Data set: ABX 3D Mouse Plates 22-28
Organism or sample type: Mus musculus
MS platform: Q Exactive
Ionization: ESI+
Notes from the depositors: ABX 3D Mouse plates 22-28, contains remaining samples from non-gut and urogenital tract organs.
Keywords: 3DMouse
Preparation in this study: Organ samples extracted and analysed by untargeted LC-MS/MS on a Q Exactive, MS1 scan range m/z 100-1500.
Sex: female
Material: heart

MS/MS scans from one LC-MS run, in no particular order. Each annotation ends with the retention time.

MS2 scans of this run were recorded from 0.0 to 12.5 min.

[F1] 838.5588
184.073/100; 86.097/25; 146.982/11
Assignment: Peaks explained: 184.073 C5H15NO4P+, 86.097 C5H12N+. The ion is C46H81NO10P+. Likely class: Glycerophospholipids. (p = 0.97). It comes off at 493 s.

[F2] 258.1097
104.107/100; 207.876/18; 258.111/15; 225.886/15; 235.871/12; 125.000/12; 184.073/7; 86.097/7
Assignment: Fragment formulas: 125.000 C2H6O4P+, 104.107 C5H14NO+. The ion is C8H21NO6P+. (p = 0.99). It comes off at 358 s.

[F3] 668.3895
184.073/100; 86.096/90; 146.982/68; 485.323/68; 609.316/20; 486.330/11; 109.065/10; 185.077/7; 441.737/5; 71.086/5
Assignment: Peaks explained: 609.316 C30H51NaO9P+, 146.982 C2H5NaO4P+, 109.065 C7H9O+, 86.096 C5H12N+, 71.086 C5H11+. The ion is C33H60NNaO9P+. Likely class: Glycerophospholipids. (p = 0.93). It comes off at 416 s.

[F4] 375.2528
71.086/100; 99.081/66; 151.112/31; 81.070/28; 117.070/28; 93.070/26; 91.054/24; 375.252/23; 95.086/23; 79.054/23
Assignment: Assigned ions: 151.112 C10H15O+, 117.070 C9H9+, 99.081 C6H11O+, 93.070 C7H9+, 81.070 C6H9+, 71.086 C5H11+. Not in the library, but it fragments like Prorenoate (CC12CCC(=O)C=C1C1CC1C1C2CCC2(C)C1CCC2(O)CCC(=O)O) offset by +2.0157 = +H2. 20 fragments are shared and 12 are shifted. Likely C23H34O4, observed as [M+H]+. Treat the relationship as a lead only. It comes off at 365 s.

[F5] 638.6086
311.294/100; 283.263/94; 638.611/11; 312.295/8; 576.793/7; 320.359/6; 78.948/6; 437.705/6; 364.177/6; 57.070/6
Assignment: Fragments: 311.294 C20H39O2+, 283.263 C18H35O2+, 57.070 C4H9+. The ion is C40H80NO4+. (p = 0.95). It comes off at 543 s.

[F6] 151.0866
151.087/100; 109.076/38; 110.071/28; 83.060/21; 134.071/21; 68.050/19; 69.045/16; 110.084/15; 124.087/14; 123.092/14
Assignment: Fragment formulas: 123.092 C7H11N2+, 109.076 C6H9N2+, 83.060 C4H7N2+, 69.045 C3H5N2+, 68.050 C4H6N+. Ion C8H11N2O+, likely [M+H]+ of C8H10N2O; structure open. (p = 0.97). It comes off at 560 s.
Chance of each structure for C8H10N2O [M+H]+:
  0.27 4`-Aminoacetanilide, CC(=O)Nc1ccc(N)cc1
  0.08 3-Aminoacetanilide, CC(=O)Nc1cccc(N)c1
  0.05 2-Acetyl-3,5-dimethylpyrazine, CC(=O)c1ncc(C)nc1C
  0.04 2-Acetyl-3,6-dimethylpyrazine, CC(=O)c1nc(C)cnc1C
  0.56 none of these

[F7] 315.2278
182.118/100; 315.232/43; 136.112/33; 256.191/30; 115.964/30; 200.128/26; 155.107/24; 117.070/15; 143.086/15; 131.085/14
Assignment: Fragment formulas: 256.191 C14H26NO3+, 200.128 C10H18NO3+, 182.118 C10H16NO2+, 136.112 C9H14N+. The ion is C16H31N2O4+. (p = 0.93). It comes off at 352 s.

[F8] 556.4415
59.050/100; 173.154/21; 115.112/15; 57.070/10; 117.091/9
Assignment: Fragment formulas: 173.154 C10H21O2+, 115.112 C7H15O+, 59.050 C3H7O+. Ion C28H62NO9+, likely [M+NH4]+ of C28H58O9; structure open. Likely class: Organooxygen compounds. (p = 0.97). It comes off at 402 s.
Chance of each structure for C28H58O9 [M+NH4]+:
  0.49 CCCCOCC(C)OCC(C)OCC(C)OCC(C)OCC(C)OCC(C)OCC(C)OCC(C)O
  0.08 CCCCOC(C)COC(C)COC(C)COC(C)COC(C)COC(C)COC(C)COC(C)CO
  0.43 none of these

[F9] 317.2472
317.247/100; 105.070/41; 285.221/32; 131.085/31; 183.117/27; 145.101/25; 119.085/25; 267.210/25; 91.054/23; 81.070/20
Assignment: Peaks explained: 285.221 C20H29O+, 131.085 C10H11+, 105.070 C8H9+. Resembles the [M+H-H2O]+ spectrum of FA 20:4;O (m/z 303.2319); the precursor differs by +CH2. (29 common, 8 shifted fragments) That gives C21H33O2+. Most simply one more CH2 (methylated form or homolog), position undetermined. The link is tentative. It comes off at 432 s.

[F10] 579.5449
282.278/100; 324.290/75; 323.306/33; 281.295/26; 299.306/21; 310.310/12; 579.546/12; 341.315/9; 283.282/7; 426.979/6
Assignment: Fragment formulas: 324.290 C20H38NO2+, 323.306 C20H39N2O+, 282.278 C18H36NO+. Ion C36H71N2O3+, likely [M+H]+ of C36H70N2O3; structure open. Likely class: Fatty Acyls. (p = 0.96). It comes off at 577 s.
Chance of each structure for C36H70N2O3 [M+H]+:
  0.22 CCCCCCCCCCCCCCCC(=O)NCCN(C(C)=O)C(=O)CCCCCCCCCCCCCCC (in silico)
  0.78 none of these

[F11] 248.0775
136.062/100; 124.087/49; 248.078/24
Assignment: Level 4: C10H9N5O3 | [M+H]+. It comes off at 705 s.

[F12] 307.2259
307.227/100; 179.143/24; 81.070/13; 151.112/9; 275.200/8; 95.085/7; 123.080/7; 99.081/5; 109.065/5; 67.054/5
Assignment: Assigned ions: 179.143 C12H19O+, 151.112 C10H15O+, 81.070 C6H9+. Level 3: related to FA 18:3;O, with +C (+12.0000 Da). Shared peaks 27, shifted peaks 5. Formula C19H30O3, [M+H]+. The scaffold is a hypothesis. It comes off at 407 s.

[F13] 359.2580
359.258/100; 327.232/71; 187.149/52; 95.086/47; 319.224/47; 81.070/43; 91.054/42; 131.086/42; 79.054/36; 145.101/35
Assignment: Assigned ions: 327.232 C22H31O2+, 187.149 C14H19+. The ion is C23H35O3+. (p = 1.00). It comes off at 413 s.

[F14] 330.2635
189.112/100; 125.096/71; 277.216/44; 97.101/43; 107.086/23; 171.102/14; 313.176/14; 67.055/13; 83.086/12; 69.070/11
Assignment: Peaks explained: 277.216 C18H29O2+, 189.112 C9H17O4+, 125.096 C8H13O+, 97.101 C7H13+. The ion is C18H36NO4+. Likely class: Fatty Acyls. (p = 1.00). It comes off at 321 s.

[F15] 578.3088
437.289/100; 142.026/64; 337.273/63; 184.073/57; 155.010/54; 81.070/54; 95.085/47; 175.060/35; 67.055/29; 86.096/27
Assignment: Fragments: 437.289 C25H41O6+, 142.026 C2H9NO4P+. The ion is C27H49NO10P+. Likely class: Glycerophospholipids. (p = 0.99). It comes off at 369 s.

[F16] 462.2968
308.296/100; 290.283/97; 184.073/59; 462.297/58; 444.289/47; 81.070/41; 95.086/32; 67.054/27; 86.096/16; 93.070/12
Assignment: Fragments: 308.296 C20H38NO+, 290.283 C20H36N+. The ion is C23H45NO6P+. Likely class: Glycerophospholipids. (p = 0.95). It comes off at 369 s.

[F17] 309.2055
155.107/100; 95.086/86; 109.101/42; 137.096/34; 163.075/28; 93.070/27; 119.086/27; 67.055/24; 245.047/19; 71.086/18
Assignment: Main product ions: 163.075 C10H11O2+, 155.107 C9H15O2+, 137.096 C9H13O+, 109.101 C8H13+, 95.086 C7H11+, 93.070 C7H9+. The ion is C18H29O4+. (p = 0.90). It comes off at 343 s.

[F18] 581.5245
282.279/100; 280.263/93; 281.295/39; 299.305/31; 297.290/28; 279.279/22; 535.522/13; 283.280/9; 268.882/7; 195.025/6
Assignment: Peaks explained: 299.305 C18H39N2O+, 297.290 C18H37N2O+, 282.279 C18H36NO+, 281.295 C18H37N2+, 280.263 C18H34NO+, 279.279 C18H35N2+. Tentative composition C35H69N2O4+. (p = 0.72). It comes off at 572 s.

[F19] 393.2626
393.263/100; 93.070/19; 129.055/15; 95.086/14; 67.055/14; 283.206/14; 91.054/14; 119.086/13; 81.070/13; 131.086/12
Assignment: Fragments: 283.206 C20H27O+, 129.055 C6H9O3+, 95.086 C7H11+, 93.070 C7H9+, 91.054 C7H7+, 67.055 C5H7+. The ion is C23H37O5+. (p = 0.99). It comes off at 342 s.

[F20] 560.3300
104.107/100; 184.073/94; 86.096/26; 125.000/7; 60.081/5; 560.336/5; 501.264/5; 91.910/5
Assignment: The ion is C26H52NNaO8P+. Likely class: Glycerophospholipids. This ion alone may not settle the call. (p = 0.97). It comes off at 334 s.

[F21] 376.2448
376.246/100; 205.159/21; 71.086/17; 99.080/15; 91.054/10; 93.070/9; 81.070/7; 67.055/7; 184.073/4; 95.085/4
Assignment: The ion is C20H35NNaO4+. This ion alone may not settle the call. (p = 0.94). It comes off at 382 s.

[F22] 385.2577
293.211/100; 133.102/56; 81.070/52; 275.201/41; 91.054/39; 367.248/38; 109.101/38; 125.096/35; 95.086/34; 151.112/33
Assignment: Fragment formulas: 293.211 C18H29O3+, 133.102 C10H13+, 81.070 C6H9+. The ion is C21H37O6+. (p = 1.00). It comes off at 344 s.

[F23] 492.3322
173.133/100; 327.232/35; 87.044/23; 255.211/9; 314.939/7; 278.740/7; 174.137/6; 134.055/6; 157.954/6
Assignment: Assigned ions: 327.232 C22H31O2+, 173.133 C13H17+, 87.044 C4H7O2+. Ion C28H46NO6+, likely [M+NH4]+ of C28H42O6; structure open. Likely class: Prenol lipids. (p = 0.95). It comes off at 462 s.
Chance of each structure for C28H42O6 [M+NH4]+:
  0.21 CC(=O)OCCOCCOCCOC(=O)C1(C)CCCC2(C)c3ccc(C(C)C)cc3CCC12 (in silico)
  0.79 none of these

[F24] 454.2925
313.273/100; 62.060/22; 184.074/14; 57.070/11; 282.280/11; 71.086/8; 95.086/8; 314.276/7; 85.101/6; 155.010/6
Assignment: Main product ions: 313.273 C19H37O3+, 184.074 C5H15NO4P+, 95.086 C7H11+, 71.086 C5H11+, 62.060 C2H8NO+, 57.070 C4H9+. The ion is C21H45NO7P+. Likely class: Glycerophospholipids. (p = 1.00). It comes off at 374 s.

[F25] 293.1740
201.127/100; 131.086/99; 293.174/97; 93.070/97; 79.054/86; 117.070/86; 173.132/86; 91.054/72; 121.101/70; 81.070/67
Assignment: The ion is C17H25O4+. (p = 0.99). It comes off at 329 s.

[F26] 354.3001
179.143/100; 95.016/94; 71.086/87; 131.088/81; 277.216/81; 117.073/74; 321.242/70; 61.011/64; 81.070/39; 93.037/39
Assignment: Fragment formulas: 277.216 C18H29O2+, 179.143 C12H19O+, 81.070 C6H9+, 71.086 C5H11+. The ion is C21H40NO3+. (p = 0.98). It comes off at 448 s.

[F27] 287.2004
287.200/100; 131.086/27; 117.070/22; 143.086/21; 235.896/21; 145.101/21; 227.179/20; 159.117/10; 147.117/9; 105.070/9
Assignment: The ion is C19H27O2+. (p = 1.00). It comes off at 430 s.

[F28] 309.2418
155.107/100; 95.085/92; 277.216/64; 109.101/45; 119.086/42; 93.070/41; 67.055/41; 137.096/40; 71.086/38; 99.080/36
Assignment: Fragment formulas: 277.216 C18H29O2+, 109.101 C8H13+, 95.085 C7H11+. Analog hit: FA 18:1;O methyl ester | [M+H-H2O]+ | delta +13.9793 | +O -H2. (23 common, 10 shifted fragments) That gives C19H33O3+. Treat the relationship as a lead only. It comes off at 345 s.

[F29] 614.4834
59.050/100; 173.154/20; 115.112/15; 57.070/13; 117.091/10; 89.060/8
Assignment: Fragment formulas: 173.154 C10H21O2+, 115.112 C7H15O+, 59.050 C3H7O+, 57.070 C4H9+. Ion C31H68NO10+, likely [M+NH4]+ of C31H64O10; structure open. Likely class: Organooxygen compounds. (p = 0.95). It comes off at 422 s.
Chance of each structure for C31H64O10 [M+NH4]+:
  0.46 CCCCOCC(C)OCC(C)OCC(C)OCC(C)OCC(C)OCC(C)OCC(C)OCC(C)OCC(C)O
  0.09 CCCCOC(C)COC(C)COC(C)COC(C)COC(C)COC(C)COC(C)COC(C)COC(C)CO
  0.45 none of these

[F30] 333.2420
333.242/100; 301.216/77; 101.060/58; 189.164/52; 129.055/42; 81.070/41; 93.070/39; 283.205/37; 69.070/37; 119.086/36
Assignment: Fragment formulas: 301.216 C20H29O2+, 101.060 C5H9O2+. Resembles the [M+H-H2O]+ spectrum of PGB1 (CCCCCC(O)C=CC1=C(CCCCCCC(=O)O)C(=O)CC1, m/z 319.2268); the precursor differs by +CH2. 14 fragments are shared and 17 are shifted. That gives C21H33O3+. The scaffold is a hypothesis. It comes off at 407 s.

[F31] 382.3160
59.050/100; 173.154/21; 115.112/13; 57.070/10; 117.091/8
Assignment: Peaks explained: 173.154 C10H21O2+, 117.091 C6H13O2+, 115.112 C7H15O+, 59.050 C3H7O+, 57.070 C4H9+. Ion C19H44NO6+, likely [M+NH4]+ of C19H40O6; structure open. Likely class: Organooxygen compounds. (p = 0.98). It comes off at 337 s.
Chance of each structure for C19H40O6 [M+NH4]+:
  0.21 5,8,11,14-tetramethyl-4,7,10,13,16-pentaoxaicosan-2-ol, CCCCOCC(C)OCC(C)OCC(C)OCC(C)OCC(C)O
  0.10 CCCCOC(C)COC(C)COC(C)COC(C)COC(C)CO
  0.06 CC(C)COC(C)COC(C)COC(C)COC(C)COC(C)CO
  0.63 none of these
